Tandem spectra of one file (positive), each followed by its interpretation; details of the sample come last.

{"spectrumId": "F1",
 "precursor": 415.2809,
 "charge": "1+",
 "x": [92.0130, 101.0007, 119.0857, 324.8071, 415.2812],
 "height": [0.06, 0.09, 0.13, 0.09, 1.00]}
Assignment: Ion formula C24H40NaO4+; adduct and structure open. (p = 0.95). Retention time: 29.2 min.
Peak formulas, by exact mass: 119.0857 C9H11+; 415.2812 C24H40NaO4+ precursor

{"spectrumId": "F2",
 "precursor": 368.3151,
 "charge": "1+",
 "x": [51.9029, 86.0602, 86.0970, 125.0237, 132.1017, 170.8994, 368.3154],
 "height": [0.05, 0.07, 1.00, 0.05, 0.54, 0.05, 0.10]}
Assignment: Ion formula C22H42NO3+; adduct and structure open. Likely class: Carboxylic acids and derivatives. (p = 1.00). Retention time: 40.7 min.
Peak formulas, by exact mass: 86.0602 C4H8NO+; 86.0970 C5H12N+; 125.0237 C6H5O3+; 132.1017 C6H14NO2+; 368.3154 C22H42NO3+ precursor

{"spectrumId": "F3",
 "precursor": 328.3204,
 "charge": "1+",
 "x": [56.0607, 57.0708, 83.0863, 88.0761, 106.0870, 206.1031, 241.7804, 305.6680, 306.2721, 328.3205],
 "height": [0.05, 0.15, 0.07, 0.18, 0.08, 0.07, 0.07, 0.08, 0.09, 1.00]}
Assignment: Ion formula C20H42NO2+; adduct and structure open. (p = 0.99). Retention time: 30.3 min.
Peak formulas, by exact mass: 57.0708 C4H9+; 83.0863 C6H11+; 88.0761 C4H10NO+; 106.0870 C4H12NO2+; 328.3205 C20H42NO2+ precursor

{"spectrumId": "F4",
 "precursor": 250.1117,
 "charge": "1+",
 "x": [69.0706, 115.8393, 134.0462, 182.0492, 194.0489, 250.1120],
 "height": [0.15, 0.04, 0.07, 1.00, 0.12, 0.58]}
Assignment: C11H16N5S+; most likely C11H15N5S as [M+H]+. No structure assigned. Likely class: Imidazopyrimidines. (p = 0.94). Retention time: 19.0 min.
Candidates for C11H15N5S [M+H]+, with the chance of each: N-(3-methylbut-2-enyl)-2-methylsulfanyl-7H-purin-6-amine, CSc1nc(NCC=C(C)C)c2[nH]cnc2n1 56%; none of these 44%
Peak formulas, by exact mass: 69.0706 C5H9+; 134.0462 C5H4N5+; 182.0492 C6H8N5S+ (C5H8 lost); 194.0489 C7H8N5S+ (C4H8 lost); 250.1120 C11H16N5S+ precursor

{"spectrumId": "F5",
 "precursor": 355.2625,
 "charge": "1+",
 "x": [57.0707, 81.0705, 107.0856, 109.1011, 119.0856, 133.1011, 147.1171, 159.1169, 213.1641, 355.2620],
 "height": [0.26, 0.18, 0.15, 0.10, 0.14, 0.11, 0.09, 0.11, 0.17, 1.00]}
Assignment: Ion formula C24H35O2+; adduct and structure open. (p = 1.00). Retention time: 23.6 min.
Candidates, with the chance of each: Apocholic acid, CC(CCC(=O)O)C1CCC2=C3CCC4CC(O)CCC4(C)C3CC(O)C21C as [M+H-2H2O]+ 25%; CC(CCC(=O)O)C1CCC2C3CC(=O)C4CC(O)CCC4(C)C3CCC12C as [M+H-2H2O]+ 5%; C=CCCC(=O)OC1CCC2(C)C(CCC3C4CCC(=O)C4(C)CCC32)C1 as [M+H-H2O]+ 5%; none of these 65%
Peak formulas, by exact mass: 57.0707 C4H9+; 81.0705 C6H9+; 107.0856 C8H11+; 109.1011 C8H13+; 119.0856 C9H11+; 133.1011 C10H13+; 147.1171 C11H15+; 159.1169 C12H15+; 213.1641 C16H21+; 355.2620 C24H35O2+ precursor

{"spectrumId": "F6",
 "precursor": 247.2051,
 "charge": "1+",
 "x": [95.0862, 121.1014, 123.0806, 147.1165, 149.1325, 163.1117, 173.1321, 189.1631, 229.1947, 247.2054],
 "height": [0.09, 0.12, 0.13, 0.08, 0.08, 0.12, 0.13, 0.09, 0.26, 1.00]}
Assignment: Ion formula C17H27O+; adduct and structure open. Likely class: Prenol lipids. (p = 1.00). Retention time: 40.2 min.
Candidates for C17H26O [M+H]+, with the chance of each: Acetylcedrene, CC(=O)C1=C(C)C2CC3(C1)C(C)CCC3C2(C)C 9%; C=C1CCC23CC1C(C)(C)C2C(C(C)=O)CC3C 4%; none of these 87%
Peak formulas, by exact mass: 95.0862 C7H11+; 121.1014 C9H13+; 123.0806 C8H11O+; 147.1165 C11H15+; 149.1325 C11H17+ (C6H10O lost); 163.1117 C11H15O+ (C6H12 lost); 173.1321 C13H17+ (C4H10O lost); 229.1947 C17H25+ (H2O lost); 247.2054 C17H27O+ precursor

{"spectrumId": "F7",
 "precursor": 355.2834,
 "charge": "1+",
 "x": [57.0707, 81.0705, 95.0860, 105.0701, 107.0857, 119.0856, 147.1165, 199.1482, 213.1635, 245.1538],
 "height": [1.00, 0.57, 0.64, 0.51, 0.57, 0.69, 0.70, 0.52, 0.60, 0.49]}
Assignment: Ion formula C21H39O4+; adduct and structure open. (p = 1.00). Retention time: 23.6 min.
Peak formulas, by exact mass: 57.0707 C4H9+; 81.0705 C6H9+; 95.0860 C7H11+; 105.0701 C8H9+; 107.0857 C8H11+; 119.0856 C9H11+; 147.1165 C11H15+

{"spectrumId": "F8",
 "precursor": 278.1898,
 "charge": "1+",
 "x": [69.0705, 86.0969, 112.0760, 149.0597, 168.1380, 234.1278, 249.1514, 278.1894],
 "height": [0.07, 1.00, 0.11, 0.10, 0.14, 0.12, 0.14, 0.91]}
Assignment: Ion formula C20H24N+; adduct and structure open. (p = 0.99). Retention time: 18.1 min.
Peak formulas, by exact mass: 69.0705 C5H9+; 86.0969 C5H12N+; 234.1278 C17H16N+ (C3H8 lost); 249.1514 C18H19N+•; 278.1894 C20H24N+ precursor

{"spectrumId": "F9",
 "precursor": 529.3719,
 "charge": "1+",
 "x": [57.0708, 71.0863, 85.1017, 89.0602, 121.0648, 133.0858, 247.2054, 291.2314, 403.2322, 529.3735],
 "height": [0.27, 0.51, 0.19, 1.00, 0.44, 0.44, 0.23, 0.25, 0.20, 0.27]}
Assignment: C29H53O8+; most likely C29H52O8 as [M+H]+. No structure assigned. Likely class: Phenol ethers. (p = 0.97). Retention time: 36.5 min.
Candidates for C29H52O8 [M+H]+, with the chance of each: CCCCCCCCCc1ccc(OCCOCCOCCOCCOCCOCCOCCO)cc1 43%; CCCCCCC(C)(C)c1ccc(OCCOCCOCCOCCOCCOCCOCCO)cc1 5%; CCCCCCCCCc1ccccc1OCCOCCOCCOCCOCCOCCOCCO 3%; none of these 49%
Peak formulas, by exact mass: 57.0708 C4H9+; 71.0863 C5H11+; 85.1017 C6H13+; 121.0648 C8H9O+; 247.2054 C17H27O+; 529.3735 C29H53O8+ precursor

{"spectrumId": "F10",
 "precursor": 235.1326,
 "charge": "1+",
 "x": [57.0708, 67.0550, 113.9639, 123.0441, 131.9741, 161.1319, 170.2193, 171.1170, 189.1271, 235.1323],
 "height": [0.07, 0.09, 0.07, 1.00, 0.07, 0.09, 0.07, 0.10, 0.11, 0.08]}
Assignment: Ion formula C14H19O3+; adduct and structure open. (p = 0.99). Retention time: 17.7 min.
Candidates for C14H18O3 [M+H]+, with the chance of each: (3-formylphenyl) heptanoate, CCCCCCC(=O)Oc1cccc(C=O)c1 31%; none of these 69%
Peak formulas, by exact mass: 57.0708 C4H9+; 67.0550 C5H7+; 123.0441 C7H7O2+; 161.1319 C12H17+ (C2H2O3 lost); 171.1170 C13H15+ (CH2O2 + H2O lost); 189.1271 C13H17O+ (CH2O2 lost); 235.1323 C14H19O3+ precursor

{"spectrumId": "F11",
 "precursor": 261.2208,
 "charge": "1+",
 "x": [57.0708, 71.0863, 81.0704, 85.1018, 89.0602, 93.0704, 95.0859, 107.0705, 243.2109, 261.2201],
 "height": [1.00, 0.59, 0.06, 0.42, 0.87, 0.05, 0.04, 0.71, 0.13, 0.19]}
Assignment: Ion formula C18H29O+; adduct and structure open. This ion alone may not settle the call. (p = 0.96). Retention time: 35.9 min.
Peak formulas, by exact mass: 57.0708 C4H9+; 71.0863 C5H11+; 81.0704 C6H9+; 85.1018 C6H13+; 93.0704 C7H9+; 95.0859 C7H11+; 243.2109 C18H27+ (H2O lost); 261.2201 C18H29O+ precursor

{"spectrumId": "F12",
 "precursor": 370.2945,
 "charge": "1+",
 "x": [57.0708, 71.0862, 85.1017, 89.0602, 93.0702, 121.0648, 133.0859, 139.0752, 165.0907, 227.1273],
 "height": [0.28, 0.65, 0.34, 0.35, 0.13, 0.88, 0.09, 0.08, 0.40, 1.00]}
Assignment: C21H40NO4+; most likely C21H36O4 as [M+NH4]+. No structure assigned. Likely class: Phenol ethers. (p = 0.96). Retention time: 36.8 min.
Candidates for C21H36O4 [M+NH4]+, with the chance of each: CCCCCCC(C)(C)c1ccc(OCCOCCOCCO)cc1 29%; none of these 71%
Peak formulas, by exact mass: 57.0708 C4H9+; 71.0862 C5H11+; 85.1017 C6H13+; 93.0702 C7H9+; 121.0648 C8H9O+; 139.0752 C8H11O2+; 165.0907 C10H13O2+; 227.1273 C12H19O4+

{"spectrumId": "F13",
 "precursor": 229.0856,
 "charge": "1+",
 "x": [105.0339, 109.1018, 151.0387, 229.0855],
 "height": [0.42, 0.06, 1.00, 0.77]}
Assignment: C14H13O3+; most likely C14H12O3 as [M+H]+. No structure assigned. Likely class: Benzene and substituted derivatives. (p = 0.91). Retention time: 29.4 min.
Candidates for C14H12O3 [M+H]+, with the chance of each: oxybenzone, COc1ccc(C(=O)c2ccccc2)c(O)c1 44%; (4-hydroxy-3-methoxyphenyl)-phenylmethanone, COc1cc(C(=O)c2ccccc2)ccc1O 4%; (2-hydroxy-5-methoxyphenyl)-phenylmethanone, COc1ccc(O)c(C(=O)c2ccccc2)c1 4%; none of these 48%
Peak formulas, by exact mass: 105.0339 C7H5O+; 151.0387 C8H7O3+ (C6H6 lost); 229.0855 C14H13O3+ precursor

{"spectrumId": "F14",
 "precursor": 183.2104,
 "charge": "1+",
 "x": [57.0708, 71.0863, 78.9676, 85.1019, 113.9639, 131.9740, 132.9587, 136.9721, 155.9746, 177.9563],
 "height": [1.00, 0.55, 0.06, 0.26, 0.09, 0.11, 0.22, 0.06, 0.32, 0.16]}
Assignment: Ion formula C13H27+; adduct and structure open. (p = 1.00). Retention time: 40.7 min.
Peak formulas, by exact mass: 57.0708 C4H9+; 71.0863 C5H11+; 85.1019 C6H13+ (C7H14 lost)

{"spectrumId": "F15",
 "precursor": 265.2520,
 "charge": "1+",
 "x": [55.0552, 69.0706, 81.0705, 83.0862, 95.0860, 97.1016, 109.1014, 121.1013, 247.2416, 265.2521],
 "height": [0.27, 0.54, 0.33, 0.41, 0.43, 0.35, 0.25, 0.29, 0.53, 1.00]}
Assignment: Ion formula C18H33O+; adduct and structure open. (p = 1.00). Retention time: 36.2 min.
Peak formulas, by exact mass: 55.0552 C4H7+; 69.0706 C5H9+; 81.0705 C6H9+; 83.0862 C6H11+; 95.0860 C7H11+; 97.1016 C7H13+; 109.1014 C8H13+; 121.1013 C9H13+; 265.2521 C18H33O+ precursor

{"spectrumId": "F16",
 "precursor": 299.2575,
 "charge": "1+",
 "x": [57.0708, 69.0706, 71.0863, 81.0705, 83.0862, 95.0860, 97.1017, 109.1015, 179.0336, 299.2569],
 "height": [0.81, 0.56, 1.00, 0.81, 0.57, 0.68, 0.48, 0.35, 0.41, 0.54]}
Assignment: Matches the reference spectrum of 9,10-Dihydroxystearic acid. Formula C18H36O4, ion [M+H-H2O]+, structure CCCCCCCCC(O)C(O)CCCCCCCC(=O)O. The spectrum does not place double bonds or branches. (Lipids and lipid-like molecules / Fatty Acyls). Retention time: 30.0 min.
Peak formulas, by exact mass: 57.0708 C4H9+; 69.0706 C5H9+; 71.0863 C5H11+; 81.0705 C6H9+; 83.0862 C6H11+; 95.0860 C7H11+; 97.1017 C7H13+; 109.1015 C8H13+; 299.2569 C18H35O3+ precursor

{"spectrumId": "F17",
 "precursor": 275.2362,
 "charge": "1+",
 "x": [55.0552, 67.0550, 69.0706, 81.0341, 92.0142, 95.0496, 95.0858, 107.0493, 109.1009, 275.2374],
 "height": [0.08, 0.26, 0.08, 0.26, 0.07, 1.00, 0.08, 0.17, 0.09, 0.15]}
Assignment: Ion formula C19H31O+; adduct and structure open. (p = 0.98). Retention time: 40.5 min.
Peak formulas, by exact mass: 55.0552 C4H7+; 67.0550 C5H7+; 69.0706 C5H9+; 81.0341 C5H5O+; 95.0496 C6H7O+; 95.0858 C7H11+; 107.0493 C7H7O+; 109.1009 C8H13+; 275.2374 C19H31O+ precursor

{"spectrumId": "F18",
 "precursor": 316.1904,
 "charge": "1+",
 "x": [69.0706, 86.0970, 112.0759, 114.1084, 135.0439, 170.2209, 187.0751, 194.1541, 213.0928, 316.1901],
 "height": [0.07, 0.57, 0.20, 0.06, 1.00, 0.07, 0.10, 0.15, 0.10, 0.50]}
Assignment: Tentative: piperettine (C19H25NO3, [M+H]+), C(CC=Cc1ccc2c(c1)OCO2)CCC(=O)N1CCCCC1, or a close isomer. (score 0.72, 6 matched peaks). Retention time: 30.3 min.
Peak formulas, by exact mass: 86.0970 C5H12N+; 112.0759 C6H10NO+; 135.0439 C8H7O2+; 187.0751 C12H11O2+; 194.1541 C12H20NO+; 316.1901 C19H26NO3+ precursor

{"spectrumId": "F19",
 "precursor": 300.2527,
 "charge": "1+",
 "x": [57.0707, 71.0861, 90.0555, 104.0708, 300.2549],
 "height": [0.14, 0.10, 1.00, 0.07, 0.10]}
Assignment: C17H34NO3+; most likely C17H33NO3 as [M+H]+. No structure assigned. Likely class: Carboxylic acids and derivatives. (p = 0.99). Retention time: 36.6 min.
Peak formulas, by exact mass: 57.0707 C4H9+; 71.0861 C5H11+; 90.0555 C3H8NO2+; 104.0708 C4H10NO2+; 300.2549 C17H34NO3+ precursor

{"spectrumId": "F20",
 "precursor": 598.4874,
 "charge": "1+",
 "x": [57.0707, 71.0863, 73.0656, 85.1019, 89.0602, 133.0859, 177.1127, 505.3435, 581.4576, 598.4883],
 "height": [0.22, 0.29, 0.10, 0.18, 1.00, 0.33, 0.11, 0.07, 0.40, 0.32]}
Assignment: C31H68NO9+; most likely C31H64O9 as [M+NH4]+. No structure assigned. (p = 0.96). Retention time: 38.0 min.
Candidates for C31H64O9 [M+NH4]+, with the chance of each: CCCCCCCCCCCCCCCOCCOCCOCCOCCOCCOCCOCCOCCO 30%; none of these 70%
Peak formulas, by exact mass: 57.0707 C4H9+; 71.0863 C5H11+; 73.0656 C4H9O+; 85.1019 C6H13+; 598.4883 C31H68NO9+ precursor

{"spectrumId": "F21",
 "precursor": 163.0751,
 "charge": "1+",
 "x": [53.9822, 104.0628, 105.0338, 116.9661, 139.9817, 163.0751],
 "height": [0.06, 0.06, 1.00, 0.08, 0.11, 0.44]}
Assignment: C10H11O2+; most likely C10H10O2 as [M+H]+. No structure assigned. (p = 0.90). Retention time: 19.9 min.
Candidates for C10H10O2 [M+H]+, with the chance of each: 1-hexa-1,3,5-triynoxybutan-2-ol, C#CC#CC#COCC(O)CC 34%; Allyl benzoate, C=CCOC(=O)c1ccccc1 14%; Benzoylacetone, CC(=O)CC(=O)c1ccccc1 12%; none of these 40%
Peak formulas, by exact mass: 105.0338 C7H5O+ (C3H6O lost); 163.0751 C10H11O2+ precursor

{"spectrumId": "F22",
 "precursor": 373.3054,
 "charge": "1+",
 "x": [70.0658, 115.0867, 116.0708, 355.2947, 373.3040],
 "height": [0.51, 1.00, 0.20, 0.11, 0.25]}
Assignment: C20H41N2O4+; most likely C20H40N2O4 as [M+H]+. No structure assigned. Likely class: Carboxylic acids and derivatives. (p = 1.00). Retention time: 24.2 min.
Peak formulas, by exact mass: 70.0658 C4H8N+; 115.0867 C5H11N2O+; 116.0708 C5H10NO2+; 373.3040 C20H41N2O4+ precursor

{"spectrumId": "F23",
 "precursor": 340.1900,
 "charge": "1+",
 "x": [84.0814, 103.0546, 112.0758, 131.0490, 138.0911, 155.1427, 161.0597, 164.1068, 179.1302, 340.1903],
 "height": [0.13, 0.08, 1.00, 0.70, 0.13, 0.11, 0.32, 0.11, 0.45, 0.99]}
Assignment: Ion formula C21H26NO3+; adduct and structure open. Likely class: Benzodioxoles. (p = 0.99). Retention time: 32.4 min.
Peak formulas, by exact mass: 84.0814 C5H10N+; 103.0546 C8H7+; 112.0758 C6H10NO+; 131.0490 C9H7O+; 138.0911 C8H12NO+; 155.1427 C10H19O+; 161.0597 C10H9O2+; 164.1068 C10H14NO+; 179.1302 C11H17NO+•; 340.1903 C21H26NO3+ precursor

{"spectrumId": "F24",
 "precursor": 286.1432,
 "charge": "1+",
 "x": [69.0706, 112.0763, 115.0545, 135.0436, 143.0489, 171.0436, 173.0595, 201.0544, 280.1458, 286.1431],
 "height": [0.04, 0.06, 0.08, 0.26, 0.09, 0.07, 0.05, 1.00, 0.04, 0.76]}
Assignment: Ion formula C17H20NO3+; adduct and structure open. Likely class: Benzodioxoles. (p = 1.00). Retention time: 26.5 min.
Peak formulas, by exact mass: 69.0706 C5H9+; 112.0763 C6H10NO+; 115.0545 C9H7+; 135.0436 C8H7O2+; 143.0489 C10H7O+; 171.0436 C11H7O2+; 173.0595 C11H9O2+; 201.0544 C12H9O3+ (C5H11N lost); 286.1431 C17H20NO3+ precursor

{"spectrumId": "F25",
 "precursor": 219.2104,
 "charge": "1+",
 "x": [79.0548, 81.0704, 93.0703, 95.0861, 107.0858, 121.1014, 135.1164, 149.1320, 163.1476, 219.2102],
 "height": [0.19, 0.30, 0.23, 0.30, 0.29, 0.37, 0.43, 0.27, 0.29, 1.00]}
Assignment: Ion formula C16H27+; adduct and structure open. (p = 1.00). Retention time: 31.6 min.
Peak formulas, by exact mass: 79.0548 C6H7+; 81.0704 C6H9+; 93.0703 C7H9+; 95.0861 C7H11+; 107.0858 C8H11+; 121.1014 C9H13+ (C7H14 lost); 135.1164 C10H15+ (C6H12 lost); 149.1320 C11H17+ (C5H10 lost); 163.1476 C12H19+ (C4H8 lost); 219.2102 C16H27+ precursor

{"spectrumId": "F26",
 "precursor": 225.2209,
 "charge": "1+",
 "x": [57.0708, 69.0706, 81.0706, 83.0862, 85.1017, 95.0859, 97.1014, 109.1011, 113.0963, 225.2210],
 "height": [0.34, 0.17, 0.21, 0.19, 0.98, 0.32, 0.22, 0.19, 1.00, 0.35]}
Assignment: Ion formula C15H29O+; adduct and structure open. (p = 0.99). Retention time: 33.0 min.
Peak formulas, by exact mass: 57.0708 C4H9+; 69.0706 C5H9+; 81.0706 C6H9+; 83.0862 C6H11+; 85.1017 C6H13+; 95.0859 C7H11+; 97.1014 C7H13+; 109.1011 C8H13+; 113.0963 C7H13O+; 225.2210 C15H29O+ precursor

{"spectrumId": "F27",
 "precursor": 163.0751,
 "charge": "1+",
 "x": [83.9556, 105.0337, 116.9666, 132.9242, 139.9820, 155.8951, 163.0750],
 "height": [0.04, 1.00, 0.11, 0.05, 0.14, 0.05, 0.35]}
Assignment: Ion formula C10H11O2+; adduct and structure open. (p = 1.00). Retention time: 20.4 min.
Candidates for C10H10O2 [M+H]+, with the chance of each: Allyl benzoate, C=CCOC(=O)c1ccccc1 30%; Benzoylacetone, CC(=O)CC(=O)c1ccccc1 17%; none of these 53%
Peak formulas, by exact mass: 105.0337 C7H5O+ (C3H6O lost); 163.0750 C10H11O2+ precursor

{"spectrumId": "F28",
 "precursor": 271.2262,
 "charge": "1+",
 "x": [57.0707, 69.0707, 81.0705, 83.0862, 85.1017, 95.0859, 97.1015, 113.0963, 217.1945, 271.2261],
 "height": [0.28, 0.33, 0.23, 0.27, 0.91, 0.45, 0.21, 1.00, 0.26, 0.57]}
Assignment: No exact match. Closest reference: FA 18:1;O2 ([M+H]+ 315.2530), shifted by -44.0262 (-C2H4O). Ion C16H31O3+, neutral C16H30O3. The link is tentative. Retention time: 33.1 min.
Peak formulas, by exact mass: 57.0707 C4H9+; 69.0707 C5H9+; 81.0705 C6H9+; 83.0862 C6H11+; 85.1017 C6H13+; 95.0859 C7H11+; 97.1015 C7H13+; 113.0963 C7H13O+; 271.2261 C16H31O3+ precursor

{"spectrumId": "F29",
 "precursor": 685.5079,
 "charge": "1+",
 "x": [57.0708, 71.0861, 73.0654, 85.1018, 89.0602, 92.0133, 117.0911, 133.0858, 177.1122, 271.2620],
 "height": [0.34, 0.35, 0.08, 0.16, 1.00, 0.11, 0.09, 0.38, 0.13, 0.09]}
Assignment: C35H73O12+; most likely C35H72O12 as [M+H]+. No structure assigned. Likely class: Organooxygen compounds. (p = 0.94). Retention time: 40.0 min.
Candidates for C35H72O12 [M+H]+, with the chance of each: CCCCCCCCCCCCCOCCOCCOCCOCCOCCOCCOCCOCCOCCOCCOCCO 30%; CC(C)CCCCCCCCCCOCCOCCOCCOCCOCCOCCOCCOCCOCCOCCOCCO 9%; CCCCCCC(C)CCCCCOCCOCCOCCOCCOCCOCCOCCOCCOCCOCCOCCO (in silico) 3%; none of these 58%
Peak formulas, by exact mass: 57.0708 C4H9+; 71.0861 C5H11+; 73.0654 C4H9O+; 85.1018 C6H13+; 89.0602 C4H9O2+; 117.0911 C6H13O2+; 133.0858 C6H13O3+; 177.1122 C8H17O4+

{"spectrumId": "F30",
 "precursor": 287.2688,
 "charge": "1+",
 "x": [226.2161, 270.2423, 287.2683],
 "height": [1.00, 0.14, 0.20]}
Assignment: C16H35N2O2+; most likely C16H34N2O2 as [M+H]+. No structure assigned. (p = 0.96). Retention time: 22.5 min.
Candidates for C16H34N2O2 [M+H]+, with the chance of each: N-[2-(2-hydroxyethylamino)ethyl]dodecanamide, CCCCCCCCCCCC(=O)NCCNCCO 47%; N-(2-aminoethyl)-N-(2-hydroxyethyl)dodecanamide, CCCCCCCCCCCC(=O)N(CCN)CCO 5%; none of these 48%
Peak formulas, by exact mass: 226.2161 C14H28NO+ (C2H7NO lost); 287.2683 C16H35N2O2+ precursor

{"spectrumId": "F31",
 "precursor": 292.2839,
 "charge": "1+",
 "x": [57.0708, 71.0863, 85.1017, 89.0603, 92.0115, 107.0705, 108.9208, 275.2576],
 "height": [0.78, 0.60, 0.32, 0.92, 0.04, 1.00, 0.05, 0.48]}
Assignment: C16H38NO3+; most likely C16H34O3 as [M+NH4]+. No structure assigned. Likely class: Organooxygen compounds. (p = 0.94). Retention time: 38.8 min.
Candidates for C16H34O3 [M+NH4]+, with the chance of each: 2-(2-dodecoxyethoxy)ethanol, CCCCCCCCCCCCOCCOCCO 58%; none of these 42%
Peak formulas, by exact mass: 57.0708 C4H9+; 71.0863 C5H11+; 85.1017 C6H13+; 107.0705 C4H11O3+

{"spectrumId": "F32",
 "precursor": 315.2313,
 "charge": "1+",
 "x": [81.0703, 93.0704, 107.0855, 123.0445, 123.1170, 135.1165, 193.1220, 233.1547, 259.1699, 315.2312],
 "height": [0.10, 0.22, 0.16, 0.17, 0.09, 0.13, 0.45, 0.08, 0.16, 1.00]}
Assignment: C21H31O2+; most likely C21H30O2 as [M+H]+. No structure assigned. (p = 0.90). Retention time: 36.9 min.
Candidates for C21H30O2 [M+H]+, with the chance of each: delta9-Tetrahydrocannabinol, CCCCCc1cc(O)c2c(c1)OC(C)(C)C1CCC(C)=CC21 10%; Cannabidiol, C=C(C)C1CCC(C)=CC1c1c(O)cc(CCCCC)cc1O 10%; Isotetrahydrocannabinol, C=C(C)C1CCC2(C)CC1c1c(O)cc(CCCCC)cc1O2 4%; C=C(C)C1CCC=C(C)C1c1c(O)cc(CCCCC)cc1O 4%; CC=CC1CCC(C)=CC1c1c(O)cc(CCCCC)cc1O 4%; none of these 68%
Peak formulas, by exact mass: 81.0703 C6H9+; 93.0704 C7H9+; 107.0855 C8H11+; 123.0445 C7H7O2+; 123.1170 C9H15+; 135.1165 C10H15+; 193.1220 C12H17O2+; 233.1547 C15H21O2+ (C6H10 lost); 259.1699 C17H23O2+ (C4H8 lost); 315.2312 C21H31O2+ precursor

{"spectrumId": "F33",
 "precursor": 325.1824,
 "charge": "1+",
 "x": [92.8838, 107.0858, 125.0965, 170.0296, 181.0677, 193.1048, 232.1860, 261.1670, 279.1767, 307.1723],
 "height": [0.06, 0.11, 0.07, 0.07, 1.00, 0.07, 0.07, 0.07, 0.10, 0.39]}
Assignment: C18H29O3S+; most likely C18H28O3S as [M+H]+. No structure assigned. Likely class: Organooxygen compounds. (p = 0.93). Retention time: 34.9 min.
Candidates for C18H28O3S [M+H]+, with the chance of each: CCCCCc1ccc(C(=O)CCCCCCCC(=O)O)s1 (in silico) 17%; none of these 83%
Peak formulas, by exact mass: 107.0858 C8H11+; 125.0965 C8H13O+; 181.0677 C10H13OS+; 193.1048 C12H17S+; 261.1670 C17H25S+ (CH2O2 + H2O lost); 307.1723 C18H27O2S+ (H2O lost)

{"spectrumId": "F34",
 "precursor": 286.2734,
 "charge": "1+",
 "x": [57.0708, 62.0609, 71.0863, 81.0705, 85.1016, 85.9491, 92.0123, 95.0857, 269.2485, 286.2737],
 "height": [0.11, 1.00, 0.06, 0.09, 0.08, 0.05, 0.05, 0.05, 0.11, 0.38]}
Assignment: Neutral formula C17H35NO2 ([M+H]+); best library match Pentadecanoyl Ethanolamide, SMILES CCCCCCCCCCCCCCC(=O)NCCO. The spectrum does not place double bonds or branches. Class: Organic nitrogen compounds / Organonitrogen compounds. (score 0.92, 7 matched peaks). Retention time: 36.1 min.
Peak formulas, by exact mass: 57.0708 C4H9+; 62.0609 C2H8NO+; 71.0863 C5H11+; 81.0705 C6H9+; 85.1016 C6H13+; 95.0857 C7H11+; 269.2485 C17H33O2+ (NH3 lost); 286.2737 C17H36NO2+ precursor

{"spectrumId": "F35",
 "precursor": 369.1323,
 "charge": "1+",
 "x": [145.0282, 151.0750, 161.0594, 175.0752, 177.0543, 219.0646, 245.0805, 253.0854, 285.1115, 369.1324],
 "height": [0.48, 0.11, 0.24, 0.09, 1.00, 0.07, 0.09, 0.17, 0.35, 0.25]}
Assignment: Neutral formula C21H20O6 ([M+H]+); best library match curcumin, SMILES COc1cc(C=CC(=O)CC(=O)C=Cc2ccc(O)c(OC)c2)ccc1O. The spectrum does not separate it from COc1cc(C=CC(=O)C=C(O)C=Cc2ccc(O)c(OC)c2)ccc1O. Compound class: Phenylpropanoids and polyketides / Diarylheptanoids. Retention time: 26.1 min.
Peak formulas, by exact mass: 145.0282 C9H5O2+; 151.0750 C9H11O2+; 161.0594 C10H9O2+; 175.0752 C11H11O2+; 177.0543 C10H9O3+; 245.0805 C14H13O4+; 369.1324 C21H21O6+ precursor

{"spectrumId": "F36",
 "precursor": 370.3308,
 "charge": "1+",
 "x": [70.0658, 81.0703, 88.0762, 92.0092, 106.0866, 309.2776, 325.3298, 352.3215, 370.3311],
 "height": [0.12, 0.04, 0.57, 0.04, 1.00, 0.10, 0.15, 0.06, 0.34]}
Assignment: Lipid FA 18:1 amide of diethanolamine (C22H43NO3, [M+H]+); chains and positions are not fixed. (p = 0.90). Retention time: 39.6 min.
Peak formulas, by exact mass: 70.0658 C4H8N+; 81.0703 C6H9+; 88.0762 C4H10NO+; 106.0866 C4H12NO2+; 352.3215 C22H42NO2+ (H2O lost); 370.3311 C22H44NO3+ precursor

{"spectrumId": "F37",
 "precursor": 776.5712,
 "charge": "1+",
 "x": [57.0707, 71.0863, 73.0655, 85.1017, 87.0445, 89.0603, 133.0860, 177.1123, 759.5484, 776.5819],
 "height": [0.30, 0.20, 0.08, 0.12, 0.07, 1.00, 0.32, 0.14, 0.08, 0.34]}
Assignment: C38H82NO14+; most likely C38H78O14 as [M+NH4]+. No structure assigned. Likely class: Organooxygen compounds. (p = 0.90). Retention time: 37.2 min.
Candidates for C38H78O14 [M+NH4]+, with the chance of each: CCCCCCCCCCCCOCCOCCOCCOCCOCCOCCOCCOCCOCCOCCOCCOCCOCCO 47%; none of these 53%
Peak formulas, by exact mass: 57.0707 C4H9+; 71.0863 C5H11+; 73.0655 C4H9O+; 85.1017 C6H13+; 87.0445 C4H7O2+; 89.0603 C4H9O2+; 133.0860 C6H13O3+; 177.1123 C8H17O4+; 759.5484 C38H79O14+ (NH3 lost); 776.5819 C38H82NO14+ precursor

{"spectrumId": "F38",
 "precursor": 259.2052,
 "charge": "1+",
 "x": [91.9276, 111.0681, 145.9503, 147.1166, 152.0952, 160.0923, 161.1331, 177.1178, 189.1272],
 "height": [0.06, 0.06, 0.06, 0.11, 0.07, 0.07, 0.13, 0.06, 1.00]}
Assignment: Ion formula C18H27O+; adduct and structure open. (p = 1.00). Retention time: 40.3 min.
Peak formulas, by exact mass: 147.1166 C11H15+; 161.1331 C12H17+ (C6H10O lost); 189.1272 C13H17O+ (C5H10 lost)

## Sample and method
Mass spectrometer: Q Exactive
Material: sewage sludge
Method: iterative inclusion list acquisition
Project: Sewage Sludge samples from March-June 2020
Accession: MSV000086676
